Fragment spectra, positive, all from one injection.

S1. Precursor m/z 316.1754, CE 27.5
top: [60.045 [C2H6NO+],106.050 [C3H8NO3+]]
high: [81.071 [C6H9+],88.040 [C3H6NO2+],147.117 [C11H15+],252.160 [C14H22NO3+],298.165 [C15H24NO5+]]
mid: [67.055 [C5H7+],91.055 [C7H7+],97.029 [C5H5O2+],105.070 [C8H9+],119.086 [C9H11+],121.101 [C9H13+],123.117 [C9H15+],165.127 [C11H17O+],234.149 [C14H20NO2+],280.155 [C15H22NO4+]]
low: [55.055 [C4H7+],69.071 [C5H9+],70.030,70.066,79.055 [C6H7+],83.050,83.086,93.071 [C7H9+],95.086 [C7H11+],97.065,107.086 [C8H11+],133.101,183.139,202.107 [C9H16NO4+],206.154 [C13H20NO+],229.144,270.170 [C14H24NO4+],301.066,316.174 [C15H26NO6+ precursor]]
Annotation: Ion C15H26NO6+, likely [M+H]+ of C15H25NO6; structure open.

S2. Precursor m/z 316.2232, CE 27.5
top: [86.097 [C5H12N+]]
high: [157.134 [C8H17N2O+]]
mid: [185.129 [C9H17N2O2+],203.139 [C9H19N2O3+]]
low: [69.071 [C5H9+],70.066 [C4H8N+],72.081,97.029 [C5H5O2+],98.097,132.102 [C6H14NO2+],254.175]
Annotation: Ion C15H30N3O4+, likely [M+H]+ of C15H29N3O4; structure open.
Candidates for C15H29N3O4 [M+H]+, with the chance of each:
Leu-Ala-Leu, CC(C)CC(N)C(=O)NC(C)C(=O)NC(CC(C)C)C(=O)O, p=0.13
other, p=0.87

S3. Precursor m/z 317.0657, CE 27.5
top: [302.042 [C15H10O7+•],317.066 [C16H13O7+ precursor]]
mid: [301.034 [C15H9O7+]]
low: [110.037,137.023 [C7H5O3+],153.018 [C7H5O4+],200.047,228.042,229.050 [C13H9O4+],245.045 [C13H9O5+],257.045 [C14H9O5+],273.040 [C14H9O6+],274.047 [C14H10O6+•],285.039 [C15H9O6+]]
Annotation: Putatively 3-O-methylquercetin (C16H12O7, [M+H]+): COc1c(-c2ccc(O)c(O)c2)oc2cc(O)cc(O)c2c1=O.

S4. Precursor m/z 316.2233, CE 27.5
top: [86.097 [C5H12N+]]
high: [72.082 [C4H10N+],154.086 [C8H12NO2+]]
mid: [108.081 [C7H10N+],116.071 [C5H10NO2+],124.076 [C7H10NO+],171.149 [C9H19N2O+],199.181 [C11H23N2O+],227.176 [C12H23N2O2+]]
low: [55.055,60.045,69.034,69.071 [C5H9+],70.066 [C4H8N+],81.034,81.071,84.045,84.081,85.029 [C4H5O2+],87.045,91.055,97.029 [C5H5O2+],109.029,136.076 [C8H10NO+],173.129 [C8H17N2O2+],188.129,199.144 [C10H19N2O2+],202.107,203.139 [C9H19N2O3+]]
Annotation: Ion C15H30N3O4+, likely [M+H]+ of C15H29N3O4; structure open.

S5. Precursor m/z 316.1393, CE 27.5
top: [154.086 [C8H12NO2+]]
high: [97.029 [C5H5O2+]]
mid: [70.066 [C4H8N+],202.108 [C9H16NO4+],211.133 [C12H19O3+]]
low: [55.055 [C4H7+],60.045 [C2H6NO+],67.055,69.034,72.082 [C4H10N+],79.055 [C6H7+],81.034 [C5H5O+],81.071 [C6H9+],83.050,83.086,84.045,86.097 [C5H12N+],88.040,91.055 [C7H7+],93.071,95.050,105.070,106.050 [C3H8NO3+],109.029,116.035,124.076,142.087,154.051 [C7H8NO3+],186.077 [C8H12NO4+],193.123 [C12H17O2+],208.132,226.144 [C12H20NO3+],254.139,272.149 [C13H22NO5+],298.129,316.140 [C14H22NO7+ precursor]]
Annotation: Ion C14H22NO7+, likely [M+H]+ of C14H21NO7; structure open.

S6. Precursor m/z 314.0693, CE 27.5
top: [209.027 [C10H9O3S+]]
high: [149.006 [C8H5OS+]]
mid: [88.040 [C3H6NO2+],121.011 [C7H5S+],194.003 [C9H6O3S+•]]
low: [70.066,72.082 [C4H10N+],84.045,86.097,117.996 [C3H4NO2S+],152.071 [C8H10NO2+],165.001 [C8H5O2S+],166.008,179.070 [C10H11O3+],192.048,192.996 [C9H5O3S+],208.043,254.048,270.080,314.069 [C13H16NO6S+ precursor]]
Annotation: Ion C13H16NO6S+, likely [M+H]+ of C13H15NO6S; structure open.

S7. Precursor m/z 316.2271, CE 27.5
top: [316.227 [C20H30NO2+ precursor]]
mid: [105.070 [C8H9+],119.086 [C9H11+],168.102 [C9H14NO2+]]
low: [67.055 [C5H7+],68.050 [C4H6N+],69.071 [C5H9+],70.066 [C4H8N+],81.071 [C6H9+],91.055 [C7H7+],93.071 [C7H9+],95.086 [C7H11+],100.076 [C5H10NO+],107.086 [C8H11+],108.082 [C7H10N+],114.055 [C5H8NO2+],121.101 [C9H13+],122.097 [C8H12N+],128.071 [C6H10NO2+],131.086 [C10H11+],133.101 [C10H13+],142.086 [C7H12NO2+],145.101 [C11H13+],147.117 [C11H15+],154.086 [C8H12NO2+],159.117 [C12H15+],173.133 [C13H17+],175.148 [C13H19+],178.087 [C10H12NO2+],194.118 [C11H16NO2+],201.164 [C15H21+],202.159 [C14H20N+],247.157 [C15H21NO2+•],260.165 [C16H22NO2+],286.180 [C18H24NO2+],301.203]
Annotation: The ion is C20H30NO2+.

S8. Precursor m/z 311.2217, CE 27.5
top: [209.117 [C12H17O3+],237.112]
high: [57.071 [C4H9+],81.071 [C6H9+]]
mid: [55.055 [C4H7+],67.055 [C5H7+],69.071 [C5H9+],79.055 [C6H7+],81.034 [C5H5O+],83.050 [C5H7O+],83.086 [C6H11+],91.055 [C7H7+],93.071 [C7H9+],95.050 [C6H7O+],95.086 [C7H11+],97.066 [C6H9O+],105.070 [C8H9+],107.086 [C8H11+],111.044 [C6H7O2+],119.086 [C9H11+],133.101 [C10H13+],153.055 [C8H9O3+],191.107,255.123,275.201 [C18H27O2+],293.211 [C18H29O3+]]
low: [55.019 [C3H3O+],109.065 [C7H9O+],109.101 [C8H13+],121.102 [C9H13+],125.060 [C7H9O2+],135.117 [C10H15+],145.101 [C11H13+],159.117 [C12H15+],163.112 [C11H15O+],181.123 [C11H17O2+]]
Annotation: The ion is C18H31O4+.

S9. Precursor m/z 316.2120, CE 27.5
top: [254.175 [C14H24NO3+]]
high: [298.201 [C16H28NO4+]]
mid: [70.066 [C4H8N+],316.212 [C16H30NO5+ precursor]]
low: [68.050,69.058,83.074,84.081,97.029 [C5H5O2+],202.108,226.181,236.165 [C14H22NO2+],256.191 [C14H26NO3+]]
Annotation: The ion is C16H30NO5+.

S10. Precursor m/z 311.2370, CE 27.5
top: [69.071 [C5H9+],93.071 [C7H9+],95.086 [C7H11+],105.070 [C8H9+],119.086 [C9H11+]]
high: [55.055 [C4H7+],67.055 [C5H7+],79.055 [C6H7+],81.071 [C6H9+],91.055 [C7H7+],95.050 [C6H7O+],97.065 [C6H9O+],107.086 [C8H11+],109.102 [C8H13+],121.102 [C9H13+],133.101 [C10H13+],135.044,145.101 [C11H13+],157.101 [C12H13+],159.117 [C12H15+],161.096 [C11H13O+],311.233]
mid: [57.071 [C4H9+],83.086 [C6H11+],109.065 [C7H9O+],117.070 [C9H9+],121.065 [C8H9O+],123.117 [C9H15+],131.086 [C10H11+],135.080 [C9H11O+],135.117 [C10H15+],143.086 [C11H11+],147.117 [C11H15+],177.164 [C13H21+],209.117,237.113]
Annotation: The ion is C22H31O+.
Candidates, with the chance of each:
Desogestrel, C#CC1(O)CCC2C3CCC4=CCCCC4C3C(=C)CC21CC as [M+H]+, p=0.07
CC(C=CC=C(C)C1=CC2=C(C)CCCC2(C)CCC1)=CC=O as [M+H]+, p=0.07
CC(C=CC=C(C)C1=CC2=C(CCC1)CCCC2(C)C)=CC=O as [M+H]+, p=0.06
CC12Cc3cocc3CC1CCC1C2CCC2(C)C1CCC2(C)O as [M+H-H2O]+, p=0.04
other, p=0.76

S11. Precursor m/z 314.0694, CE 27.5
top: [209.027 [C10H9O3S+]]
high: [149.006 [C8H5OS+]]
mid: [88.040 [C3H6NO2+],121.011 [C7H5S+],194.004 [C9H6O3S+•]]
low: [70.029,70.066 [C4H8N+],71.991,72.082 [C4H10N+],84.045,84.081,85.029,86.097,107.050,109.029,110.071,117.996 [C3H4NO2S+],152.071,165.001 [C8H5O2S+],166.009,179.070,192.048,192.996 [C9H5O3S+],208.043,254.049,314.069 [C13H16NO6S+ precursor]]
Annotation: Ion C13H16NO6S+, likely [M+H]+ of C13H15NO6S; structure open.

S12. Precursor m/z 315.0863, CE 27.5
top: [151.039 [C8H7O3+],153.055 [C8H9O3+]]
low: [65.039,67.055,85.029,93.034,97.066,121.029 [C7H5O2+],123.044 [C7H7O2+],125.060 [C7H9O2+],138.031,175.039 [C10H7O3+],177.055 [C10H9O3+],178.063,315.086 [C17H15O6+ precursor]]
Annotation: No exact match. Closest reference: Pterocarpin methylether, COc1ccc2c(c1)OCC1c3cc4c(cc3OC21)OCO4 ([M+H]+ 299.0914), shifted by +15.9949 (+O). Formula C17H14O6, [M+H]+. The link is tentative.

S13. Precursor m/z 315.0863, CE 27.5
top: [315.086 [C17H15O6+ precursor]]
high: [300.063 [C16H12O6+•]]
low: [69.071,70.066,81.071,91.055,105.070,123.044,131.086,134.036,137.060,153.055,161.060,165.056,167.034 [C8H7O4+],184.037 [C8H8O5+•],201.055 [C12H9O3+],208.052,212.047,216.078,227.070,229.050 [C13H9O4+],240.042 [C14H8O4+•],243.065 [C14H11O4+],244.073 [C14H12O4+•],255.066 [C15H11O4+],257.045 [C14H9O5+],259.097 [C15H15O4+],267.030,268.037,271.061 [C15H11O5+],272.068,283.060 [C16H11O5+],283.097,285.040 [C15H9O6+],299.055 [C16H11O6+]]
Annotation: Formula C17H14O6, ion [M+H]+. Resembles Odoratin (COc1ccc(-c2coc3cc(O)c(OC)cc3c2=O)cc1O) but not peak for peak; possibly an isomer.

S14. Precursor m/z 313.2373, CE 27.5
top: [67.055 [C5H7+],81.071 [C6H9+],95.086 [C7H11+]]
high: [69.071 [C5H9+],71.050 [C4H7O+],79.055 [C6H7+],93.070 [C7H9+],105.070 [C8H9+],107.086 [C8H11+],121.102 [C9H13+],131.086 [C10H11+],173.133,277.217 [C18H29O2+]]
mid: [55.055 [C4H7+],57.034 [C3H5O+],57.071 [C4H9+],83.050 [C5H7O+],83.086 [C6H11+],85.065 [C5H9O+],91.055 [C7H7+],97.065 [C6H9O+],109.102 [C8H13+],111.080 [C7H11O+],117.070 [C9H9+],119.086 [C9H11+],133.101 [C10H13+],135.117 [C10H15+],145.101 [C11H13+],147.117 [C11H15+],149.132 [C11H17+],187.148,191.143,209.153 [C13H21O2+],211.123,239.118,259.206 [C18H27O+]]
Annotation: The ion is C18H33O4+.

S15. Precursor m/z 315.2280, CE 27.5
top: [72.082 [C4H10N+]]
high: [89.108 [C4H13N2+]]
mid: [227.128 [C12H19O4+],297.217 [C16H29N2O3+]]
low: [55.019,55.055,67.055,70.066 [C4H8N+],79.055,81.034,81.071,86.097 [C5H12N+],93.071,95.086,96.081,97.029,107.050,107.086,111.045,121.102,135.117,145.101,157.133,163.112 [C11H15O+],195.029,199.088,203.034,226.144,255.113,269.130,279.207,280.190,297.123,315.228 [C16H31N2O4+ precursor]]
Annotation: Ion C16H31N2O4+, likely [M+H]+ of C16H30N2O4; structure open.
Candidates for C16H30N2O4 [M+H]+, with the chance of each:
NCCCCNC(=O)CCC(=O)CCCCCCCC(=O)O (in silico), p=0.11
NCCCCNC(=O)CCCCCCCC(=O)CCC(=O)O (in silico), p=0.06
NCCCCNC(=O)CCCCCCCC1OC(=O)CC1O (in silico), p=0.03
other, p=0.80

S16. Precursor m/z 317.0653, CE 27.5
top: [317.066 [C16H13O7+ precursor]]
high: [302.042 [C15H10O7+•]]
mid: [301.035 [C15H9O7+]]
low: [67.055,69.071,72.082,79.055,81.071,91.055,93.071,95.086,97.029,97.065,105.070,107.086,109.102,110.037,119.086,121.102,133.101,137.023 [C7H5O3+],153.018 [C7H5O4+],153.055,200.047,228.042 [C13H8O4+•],229.050 [C13H9O4+],245.045 [C13H9O5+],257.045 [C14H9O5+],273.039 [C14H9O6+],274.047 [C14H10O6+•],285.040 [C15H9O6+],299.201]
Annotation: Formula C16H12O7, ion [M+H]+. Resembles 3-O-methylquercetin (COc1c(-c2ccc(O)c(O)c2)oc2cc(O)cc(O)c2c1=O) but not peak for peak; possibly an isomer. Ambiguous: Azaleatin (COc1cc(O)cc2oc(-c3ccc(O)c(O)c3)c(O)c(=O)c12) fits too.

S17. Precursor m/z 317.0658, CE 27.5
top: [317.066 [C16H13O7+ precursor]]
mid: [153.018 [C7H5O4+],302.042 [C15H10O7+•]]
low: [65.039 [C5H5+],67.055 [C5H7+],70.066,72.082,81.070,92.026 [C6H4O+•],93.034 [C6H5O+],97.029 [C5H5O2+],98.032,105.070 [C8H9+],109.102,121.029 [C7H5O2+],126.031,137.024 [C7H5O3+],139.039 [C7H7O3+],151.039 [C8H7O3+],153.055 [C8H9O3+],201.055 [C12H9O3+],203.033,203.111,217.050 [C12H9O4+],218.057,228.042 [C13H8O4+•],229.050 [C13H9O4+],245.045 [C13H9O5+],246.053 [C13H10O5+•],255.179,257.045 [C14H9O5+],273.039 [C14H9O6+],274.047 [C14H10O6+•],285.040 [C15H9O6+],299.204,301.034 [C15H9O7+]]
Annotation: The ion is C16H13O7+. Likely class: Flavonoids.

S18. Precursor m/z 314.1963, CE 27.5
top: [314.196 [C16H28NO5+ precursor]]
high: [70.066 [C4H8N+],254.175 [C14H24NO3+]]
low: [55.055,67.055,68.050,69.058,69.071,70.000,71.050 [C4H7O+],79.055,81.071,83.074,84.045,84.082 [C5H10N+],93.070,95.086,96.081,98.060,111.045 [C6H7O2+],121.102,135.117,142.086 [C7H12NO2+],181.123,226.180 [C13H24NO2+],236.165 [C14H22NO2+],240.196 [C14H26NO2+],256.191,296.186 [C16H26NO4+]]
Annotation: The ion is C16H28NO5+.

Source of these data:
Study organism: Pterocarpus macrocarpus
Acquired on: Q Exactive
Project: Reference metabolome of Pterocarpus macrocarpus, several tissues, redundant spectra removed
